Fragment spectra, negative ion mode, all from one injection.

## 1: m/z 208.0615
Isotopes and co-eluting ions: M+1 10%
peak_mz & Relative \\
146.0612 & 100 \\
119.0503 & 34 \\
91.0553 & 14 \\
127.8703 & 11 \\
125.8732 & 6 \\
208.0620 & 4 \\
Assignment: Ion C10H10NO4-, likely [M-H]- of C10H11NO4; structure open. Eluted at 228 s. Collision energy 30.
Peak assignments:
  91.0553 C7H7-
  119.0503 C8H7O-
  146.0612 C9H8NO-
  208.0620 precursor

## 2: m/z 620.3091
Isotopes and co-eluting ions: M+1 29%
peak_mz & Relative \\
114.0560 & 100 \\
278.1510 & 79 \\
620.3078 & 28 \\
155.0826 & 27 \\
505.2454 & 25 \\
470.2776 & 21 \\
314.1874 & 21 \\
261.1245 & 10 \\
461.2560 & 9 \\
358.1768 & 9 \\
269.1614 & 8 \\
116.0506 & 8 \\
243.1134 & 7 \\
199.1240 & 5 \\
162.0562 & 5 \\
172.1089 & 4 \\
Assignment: Ion C33H42N5O7-, likely [M-H]- of C33H43N5O7; structure open. Eluted at 226 s. Collision energy 30.
Possible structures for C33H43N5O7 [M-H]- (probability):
  0.17 CC(C)C(N)C(=O)NC(Cc1ccc(O)cc1)C(=O)N1CCCC1C(=O)NC(Cc1ccccc1)C(=O)N1CCCC1C(=O)O (in silico)
  0.06 CC(C)C(NC(=O)C(N)Cc1ccc(O)cc1)C(=O)N1CCCC1C(=O)NC(Cc1ccccc1)C(=O)N1CCCC1C(=O)O
  0.77 not listed
Peak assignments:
  114.0560 C5H8NO2-
  116.0506 C8H6N-
  155.0826 C7H11N2O2-
  162.0562 C9H8NO2-
  172.1089 C7H14N3O2-
  199.1240 C13H15N2-
  243.1134 C14H15N2O2-
  261.1245 C14H17N2O3-
  278.1510 C14H20N3O3-
  314.1874 C18H24N3O2-
  358.1768 C19H24N3O4-
  461.2560 C27H33N4O3-
  470.2776 C25H36N5O4-
  505.2454 C28H33N4O5-
  620.3078 precursor

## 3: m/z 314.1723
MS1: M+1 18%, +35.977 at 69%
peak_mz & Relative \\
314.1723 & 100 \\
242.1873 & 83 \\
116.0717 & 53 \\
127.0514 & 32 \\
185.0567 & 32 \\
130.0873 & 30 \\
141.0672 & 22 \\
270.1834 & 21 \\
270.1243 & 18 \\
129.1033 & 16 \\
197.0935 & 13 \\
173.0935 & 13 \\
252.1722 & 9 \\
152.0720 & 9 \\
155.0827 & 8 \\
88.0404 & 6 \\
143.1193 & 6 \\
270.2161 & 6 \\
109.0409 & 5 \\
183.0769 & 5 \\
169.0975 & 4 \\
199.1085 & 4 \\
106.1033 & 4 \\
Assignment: Ion C14H24N3O5-, likely [M-H]- of C14H25N3O5; structure open. Eluted at 226 s. Collision energy 30.
Peak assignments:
  88.0404 C3H6NO2-
  109.0409 C5H5N2O-
  116.0717 C5H10NO2-
  127.0514 C5H7N2O2-
  129.1033 C6H13N2O-
  130.0873 C6H12NO2-
  141.0672 C6H9N2O2-
  143.1193 C7H15N2O-
  152.0720 C8H10NO2-
  155.0827 C7H11N2O2-
  169.0975 C8H13N2O2-
  173.0935 C7H13N2O3-
  183.0769 C8H11N2O3-
  185.0567 C7H9N2O4-
  197.0935 C9H13N2O3-
  199.1085 C9H15N2O3-
  242.1873 C12H24N3O2-
  252.1722 C13H22N3O2-
  314.1723 precursor

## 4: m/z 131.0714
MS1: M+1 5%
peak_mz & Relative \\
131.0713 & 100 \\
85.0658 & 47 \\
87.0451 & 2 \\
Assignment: Composition C6H11O3-; not identified further. Eluted at 224 s. Collision energy 30.
Peak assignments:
  85.0658 C5H9O-
  87.0451 C4H7O2-
  131.0713 precursor

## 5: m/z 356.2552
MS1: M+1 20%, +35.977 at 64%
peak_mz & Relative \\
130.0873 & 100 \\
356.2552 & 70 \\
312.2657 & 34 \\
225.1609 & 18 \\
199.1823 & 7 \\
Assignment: Ion C18H34N3O4-, likely [M-H]- of C18H35N3O4; structure open. Eluted at 224 s. Collision energy 30.
Peak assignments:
  130.0873 C6H12NO2-
  199.1823 C11H23N2O-
  225.1609 C12H21N2O2-
  312.2657 C17H34N3O2-
  356.2552 precursor

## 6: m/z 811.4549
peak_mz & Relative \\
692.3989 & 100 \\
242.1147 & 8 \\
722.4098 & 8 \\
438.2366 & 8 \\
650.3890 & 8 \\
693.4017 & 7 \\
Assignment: No confident match or formula. Eluted at 226 s. Collision energy 30.

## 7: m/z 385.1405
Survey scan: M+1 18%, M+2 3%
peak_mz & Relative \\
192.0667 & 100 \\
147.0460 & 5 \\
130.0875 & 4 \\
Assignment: Composition C20H21N2O6-; not identified further. Eluted at 227 s. Collision energy 30.
Peak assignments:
  130.0875 C6H12NO2-
  147.0460 C9H7O2-
  192.0667 C10H10NO3-

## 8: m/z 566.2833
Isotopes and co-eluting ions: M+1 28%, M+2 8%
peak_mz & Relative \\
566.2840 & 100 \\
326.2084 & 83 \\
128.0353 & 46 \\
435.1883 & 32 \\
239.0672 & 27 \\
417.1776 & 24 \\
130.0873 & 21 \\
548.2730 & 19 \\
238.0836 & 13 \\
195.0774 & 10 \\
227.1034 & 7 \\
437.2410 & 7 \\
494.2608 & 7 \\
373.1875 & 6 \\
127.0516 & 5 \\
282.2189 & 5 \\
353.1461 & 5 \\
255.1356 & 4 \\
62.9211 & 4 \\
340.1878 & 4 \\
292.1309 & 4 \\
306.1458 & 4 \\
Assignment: Ion C26H40N5O9-, likely [M-H]- of C26H41N5O9; structure open. Eluted at 224 s. Collision energy 30.
Peak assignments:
  127.0516 C5H7N2O2-
  128.0353 C5H6NO3-
  130.0873 C6H12NO2-
  195.0774 C9H11N2O3-
  227.1034 C10H15N2O4-
  238.0836 C10H12N3O4-
  239.0672 C10H11N2O5-
  255.1356 C12H19N2O4-
  282.2189 C15H28N3O2-
  292.1309 C14H18N3O4-
  306.1458 C15H20N3O4-
  326.2084 C16H28N3O4-
  340.1878 C16H26N3O5-
  353.1461 C15H21N4O6-
  417.1776 C20H25N4O6-
  435.1883 C20H27N4O7-
  437.2410 C21H33N4O6-
  494.2608 C23H36N5O7-
  548.2730 C26H38N5O8-
  566.2840 precursor

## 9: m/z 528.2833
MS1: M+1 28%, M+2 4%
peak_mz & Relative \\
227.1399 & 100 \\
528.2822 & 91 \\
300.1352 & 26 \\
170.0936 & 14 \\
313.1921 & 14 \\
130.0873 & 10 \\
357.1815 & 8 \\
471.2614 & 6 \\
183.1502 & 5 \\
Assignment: Composition C27H38N5O6-; not identified further. Eluted at 227 s. Collision energy 30.
Peak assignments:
  130.0873 C6H12NO2-
  170.0936 C7H12N3O2-
  183.1502 C10H19N2O-
  227.1399 C11H19N2O3-
  300.1352 C16H18N3O3-
  313.1921 C19H25N2O2-
  357.1815 C20H25N2O4-
  471.2614 C25H35N4O5-
  528.2822 precursor

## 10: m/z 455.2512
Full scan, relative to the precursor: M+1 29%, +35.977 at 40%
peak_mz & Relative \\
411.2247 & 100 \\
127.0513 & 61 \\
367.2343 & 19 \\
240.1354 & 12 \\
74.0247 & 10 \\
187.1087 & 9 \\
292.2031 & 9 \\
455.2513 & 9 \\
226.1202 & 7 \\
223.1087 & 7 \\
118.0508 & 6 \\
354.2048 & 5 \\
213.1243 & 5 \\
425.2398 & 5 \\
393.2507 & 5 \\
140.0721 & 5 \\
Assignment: Ion C21H35N4O7-, likely [M-H]- of C21H36N4O7; structure open. Eluted at 224 s. Collision energy 30.
Peak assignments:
  74.0247 C2H4NO2-
  118.0508 C4H8NO3-
  127.0513 C5H7N2O2-
  140.0721 C7H10NO2-
  187.1087 C8H15N2O3-
  213.1243 C10H17N2O3-
  223.1087 C11H15N2O3-
  226.1202 C10H16N3O3-
  240.1354 C11H18N3O3-
  292.2031 C16H26N3O2-
  367.2343 C18H31N4O4-
  393.2507 C20H33N4O4-
  411.2247 C19H31N4O6-
  425.2398 C20H33N4O6-
  455.2513 precursor

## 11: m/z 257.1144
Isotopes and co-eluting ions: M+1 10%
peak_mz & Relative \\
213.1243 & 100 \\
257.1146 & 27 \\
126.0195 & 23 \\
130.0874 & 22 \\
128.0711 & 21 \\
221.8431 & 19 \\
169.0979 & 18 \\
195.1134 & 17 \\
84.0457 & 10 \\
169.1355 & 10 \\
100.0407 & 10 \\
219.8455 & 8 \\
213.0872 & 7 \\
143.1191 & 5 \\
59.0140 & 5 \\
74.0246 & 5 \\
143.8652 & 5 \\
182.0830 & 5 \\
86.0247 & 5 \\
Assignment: Composition C11H17N2O5-; not identified further. Eluted at 225 s. Collision energy 30.
Peak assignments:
  59.0140 C2H3O2-
  74.0246 C2H4NO2-
  84.0457 C4H6NO-
  86.0247 C3H4NO2-
  100.0407 C4H6NO2-
  126.0195 C5H4NO3-
  128.0711 C6H10NO2-
  130.0874 C6H12NO2-
  143.1191 C7H15N2O-
  169.0979 C8H13N2O2-
  169.1355 C9H17N2O-
  182.0830 C9H12NO3-
  195.1134 C10H15N2O2-
  213.0872 C9H13N2O4-
  213.1243 C10H17N2O3-
  257.1146 precursor

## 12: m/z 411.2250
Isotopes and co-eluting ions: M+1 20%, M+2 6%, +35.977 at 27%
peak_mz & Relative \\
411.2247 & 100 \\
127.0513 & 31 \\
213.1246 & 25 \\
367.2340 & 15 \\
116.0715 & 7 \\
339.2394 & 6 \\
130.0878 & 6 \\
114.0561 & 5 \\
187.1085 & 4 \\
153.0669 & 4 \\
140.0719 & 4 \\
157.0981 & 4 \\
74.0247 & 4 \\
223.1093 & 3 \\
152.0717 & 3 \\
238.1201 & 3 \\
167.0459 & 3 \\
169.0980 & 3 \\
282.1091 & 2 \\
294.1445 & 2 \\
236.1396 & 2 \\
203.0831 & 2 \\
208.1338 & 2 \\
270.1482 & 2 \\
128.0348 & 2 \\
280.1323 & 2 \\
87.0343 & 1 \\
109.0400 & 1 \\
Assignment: Ion C19H31N4O6-, likely [M-H]- of C19H32N4O6; structure open. Eluted at 229 s. Collision energy 30.
Peak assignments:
  74.0247 C2H4NO2-
  109.0400 C5H5N2O-
  114.0561 C5H8NO2-
  116.0715 C5H10NO2-
  127.0513 C5H7N2O2-
  128.0348 C5H6NO3-
  130.0878 C6H12NO2-
  140.0719 C7H10NO2-
  152.0717 C8H10NO2-
  153.0669 C7H9N2O2-
  157.0981 C7H13N2O2-
  167.0459 C7H7N2O3-
  169.0980 C8H13N2O2-
  187.1085 C8H15N2O3-
  203.0831 C11H11N2O2-
  208.1338 C12H18NO2-
  213.1246 C10H17N2O3-
  223.1093 C11H15N2O3-
  236.1396 C12H18N3O2-
  238.1201 C11H16N3O3-
  282.1091 C12H16N3O5-
  339.2394 C17H31N4O3-
  367.2340 C18H31N4O4-
  411.2247 precursor

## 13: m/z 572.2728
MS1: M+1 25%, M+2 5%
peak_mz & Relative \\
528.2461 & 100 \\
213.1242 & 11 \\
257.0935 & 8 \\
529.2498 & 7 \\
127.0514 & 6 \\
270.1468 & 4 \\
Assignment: Ion C28H38N5O8-, likely [M-H]- of C28H39N5O8; structure open. Eluted at 229 s. Collision energy 30.
Possible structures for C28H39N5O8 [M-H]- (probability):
  0.22 CC(C)C(NC(=O)C1CCCN1C(=O)C(NC(=O)C(Cc1ccccc1)NC(=O)C1CCC(=O)N1)C(C)O)C(=O)O (in silico)
  0.78 not listed
Peak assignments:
  127.0514 C5H7N2O2-
  213.1242 C10H17N2O3-
  257.0935 C14H13N2O3-
  270.1468 C12H20N3O4-
  528.2461 C26H34N5O7-

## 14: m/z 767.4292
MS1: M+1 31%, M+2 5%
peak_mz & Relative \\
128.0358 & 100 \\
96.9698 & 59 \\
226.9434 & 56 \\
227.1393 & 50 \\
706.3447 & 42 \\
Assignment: Unknown. Eluted at 224 s. Collision energy 30.

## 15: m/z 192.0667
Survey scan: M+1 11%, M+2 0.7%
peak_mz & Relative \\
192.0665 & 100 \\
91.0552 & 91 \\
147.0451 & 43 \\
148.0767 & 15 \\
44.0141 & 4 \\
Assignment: Composition C10H10NO3-; not identified further. Eluted at 226 s. Collision energy 30.
Peak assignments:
  44.0141 CH2NO-
  91.0552 C7H7-
  147.0451 C9H7O2-
  148.0767 C9H10NO-
  192.0665 precursor

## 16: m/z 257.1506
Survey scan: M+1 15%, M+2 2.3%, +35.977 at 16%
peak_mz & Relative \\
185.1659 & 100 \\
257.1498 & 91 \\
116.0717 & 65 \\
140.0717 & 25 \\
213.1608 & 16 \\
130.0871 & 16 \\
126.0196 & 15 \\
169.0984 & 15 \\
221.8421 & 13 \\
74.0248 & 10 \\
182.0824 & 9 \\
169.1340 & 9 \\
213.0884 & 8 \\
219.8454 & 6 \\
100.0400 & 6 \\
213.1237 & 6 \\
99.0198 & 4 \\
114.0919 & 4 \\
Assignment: Composition C12H21N2O4-; not identified further. Eluted at 228 s. Collision energy 30.
Peak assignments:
  74.0248 C2H4NO2-
  99.0198 C3H3N2O2-
  100.0400 C4H6NO2-
  114.0919 C6H12NO-
  116.0717 C5H10NO2-
  126.0196 C5H4NO3-
  130.0871 C6H12NO2-
  140.0717 C7H10NO2-
  169.0984 C8H13N2O2-
  169.1340 C9H17N2O-
  182.0824 C9H12NO3-
  185.1659 C10H21N2O-
  213.0884 C9H13N2O4-
  213.1237 C10H17N2O3-
  213.1608 C11H21N2O2-
  257.1498 precursor

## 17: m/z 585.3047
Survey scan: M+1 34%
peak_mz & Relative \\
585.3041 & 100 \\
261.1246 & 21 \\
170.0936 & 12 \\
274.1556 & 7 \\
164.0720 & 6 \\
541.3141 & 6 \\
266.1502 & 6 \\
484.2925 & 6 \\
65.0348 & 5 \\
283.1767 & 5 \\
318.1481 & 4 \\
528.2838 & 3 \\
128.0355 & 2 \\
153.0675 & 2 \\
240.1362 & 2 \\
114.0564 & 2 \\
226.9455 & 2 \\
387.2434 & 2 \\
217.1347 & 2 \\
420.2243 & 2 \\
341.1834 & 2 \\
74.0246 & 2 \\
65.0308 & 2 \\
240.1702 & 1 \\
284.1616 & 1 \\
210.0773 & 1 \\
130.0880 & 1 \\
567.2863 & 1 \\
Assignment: Ion C29H41N6O7-, likely [M-H]- of C29H42N6O7; structure open. Likely class: Polypeptides. Eluted at 225 s. Collision energy 30.
Possible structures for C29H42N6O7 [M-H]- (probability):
  0.07 CC(C)CC(NC(=O)C1CCCN1C(=O)CN)C(=O)NCC(=O)N1CCCC1C(=O)NC(Cc1ccccc1)C(=O)O (in silico)
  0.05 CCC(C)C(NC(=O)C1CCCN1C(=O)CN)C(=O)NCC(=O)N1CCCC1C(=O)NC(Cc1ccccc1)C(=O)O (in silico)
  0.88 not listed
Peak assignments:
  74.0246 C2H4NO2-
  114.0564 C5H8NO2-
  128.0355 C5H6NO3-
  130.0880 C6H12NO2-
  153.0675 C7H9N2O2-
  164.0720 C9H10NO2-
  170.0936 C7H12N3O2-
  210.0773 C10H12NO4-
  217.1347 C13H17N2O-
  240.1362 C11H18N3O3-
  261.1246 C14H17N2O3-
  266.1502 C13H20N3O3-
  274.1556 C15H20N3O2-
  284.1616 C13H22N3O4-
  341.1834 C15H25N4O5-
  387.2434 C26H31N2O-
  420.2243 C20H30N5O5-
  484.2925 C26H38N5O4-
  528.2838 C27H38N5O6-
  541.3141 C28H41N6O5-
  585.3041 precursor

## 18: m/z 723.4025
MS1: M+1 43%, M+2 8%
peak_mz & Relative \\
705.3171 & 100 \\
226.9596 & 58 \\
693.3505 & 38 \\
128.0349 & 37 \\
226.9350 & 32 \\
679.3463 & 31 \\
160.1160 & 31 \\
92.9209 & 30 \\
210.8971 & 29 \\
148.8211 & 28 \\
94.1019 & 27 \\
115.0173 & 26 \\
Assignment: Not annotated. Eluted at 223 s. Collision energy 30.

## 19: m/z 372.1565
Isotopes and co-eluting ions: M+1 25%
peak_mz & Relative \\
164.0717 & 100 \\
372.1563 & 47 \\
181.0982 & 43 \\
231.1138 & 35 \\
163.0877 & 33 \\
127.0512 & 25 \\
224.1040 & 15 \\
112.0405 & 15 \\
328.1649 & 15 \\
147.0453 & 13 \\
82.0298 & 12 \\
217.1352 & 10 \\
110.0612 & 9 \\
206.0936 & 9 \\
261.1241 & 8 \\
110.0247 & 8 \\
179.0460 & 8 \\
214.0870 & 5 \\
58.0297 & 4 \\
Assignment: Ion C19H22N3O5-, likely [M-H]- of C19H23N3O5; structure open. Eluted at 223 s. Collision energy 30.
Possible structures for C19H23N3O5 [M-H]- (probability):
  0.21 O=C1CCC(C(=O)N2CCCC2C(=O)NC(Cc2ccccc2)C(=O)O)N1 (in silico)
  0.79 not listed
Peak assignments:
  58.0297 C2H4NO-
  82.0298 C4H4NO-
  110.0247 C5H4NO2-
  110.0612 C6H8NO-
  112.0405 C5H6NO2-
  127.0512 C5H7N2O2-
  147.0453 C9H7O2-
  163.0877 C9H11N2O-
  164.0717 C9H10NO2-
  179.0460 C8H7N2O3-
  181.0982 C9H13N2O2-
  206.0936 C10H12N3O2-
  214.0870 C13H12NO2-
  217.1352 C13H17N2O-
  224.1040 C10H14N3O3-
  231.1138 C13H15N2O2-
  261.1241 C14H17N2O3-
  372.1563 precursor

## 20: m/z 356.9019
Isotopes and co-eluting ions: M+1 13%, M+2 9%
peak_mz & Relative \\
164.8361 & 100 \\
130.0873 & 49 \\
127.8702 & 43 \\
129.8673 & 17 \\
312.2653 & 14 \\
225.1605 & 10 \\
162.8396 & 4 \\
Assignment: Unknown. Eluted at 227 s. Collision energy 30.

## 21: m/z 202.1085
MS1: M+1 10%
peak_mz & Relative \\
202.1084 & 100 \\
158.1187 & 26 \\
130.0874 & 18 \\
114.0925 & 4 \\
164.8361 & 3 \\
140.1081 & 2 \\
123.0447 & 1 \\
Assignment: Ion C9H16NO4-, likely [M-H]- of C9H17NO4; structure open. Likely class: Carboxylic acids and derivatives. Eluted at 224 s. Collision energy 30.
Possible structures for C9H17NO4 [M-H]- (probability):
  0.24 N-Lactoyl-leucine (N-Lac-Leu), CC(C)CC(NC(=O)C(C)O)C(=O)O
  0.04 N-Lactoyl-isoleucine (N-Lac-Ile), CCC(C)C(NC(=O)C(C)O)C(=O)O (in silico)
  0.72 not listed
Peak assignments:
  114.0925 C6H12NO-
  123.0447 C7H7O2-
  130.0874 C6H12NO2-
  140.1081 C8H14NO-
  158.1187 C8H16NO2-
  202.1084 precursor

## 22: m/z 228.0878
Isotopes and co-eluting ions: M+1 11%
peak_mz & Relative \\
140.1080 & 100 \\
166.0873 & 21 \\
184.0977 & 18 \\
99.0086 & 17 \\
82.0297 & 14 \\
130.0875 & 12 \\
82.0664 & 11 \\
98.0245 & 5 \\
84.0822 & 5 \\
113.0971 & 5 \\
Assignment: Ion C10H14NO5-, likely [M-H]- of C10H15NO5; structure open. Eluted at 230 s. Collision energy 30.
Possible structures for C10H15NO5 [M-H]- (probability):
  0.20 2-[[(Z)-3-carboxyprop-2-enoyl]amino]-4-methylpentanoic acid, CC(C)CC(NC(=O)C=CC(=O)O)C(=O)O
  0.08 CC(C)CC1NC(=O)C(CC(=O)O)OC1=O (in silico)
  0.72 not listed
Peak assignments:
  82.0297 C4H4NO-
  82.0664 C5H8N-
  84.0822 C5H10N-
  98.0245 C4H4NO2-
  99.0086 C4H3O3-
  113.0971 C7H13O-
  130.0875 C6H12NO2-
  140.1080 C8H14NO-
  166.0873 C9H12NO2-
  184.0977 C9H14NO3-

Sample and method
Source: Lacticaseibacillus casei
MS platform: Thermo Orbitrap Exploris 120
Run details: time: 2 hours; genotype: wild type; medium: MRS; treatment: hydrogen peroxide oxidative stress; dose: 1.5 mM; material: bacterial cells; method: negative ion mode, reversed phase
Data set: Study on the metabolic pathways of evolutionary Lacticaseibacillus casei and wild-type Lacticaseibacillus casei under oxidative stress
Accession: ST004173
